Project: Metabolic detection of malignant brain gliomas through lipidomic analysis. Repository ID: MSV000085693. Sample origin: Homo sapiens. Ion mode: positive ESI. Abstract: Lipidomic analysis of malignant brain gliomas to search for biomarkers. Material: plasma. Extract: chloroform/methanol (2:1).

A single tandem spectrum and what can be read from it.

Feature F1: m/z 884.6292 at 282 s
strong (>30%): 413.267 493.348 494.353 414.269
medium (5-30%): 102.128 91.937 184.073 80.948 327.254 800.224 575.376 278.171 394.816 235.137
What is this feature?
No annotation.
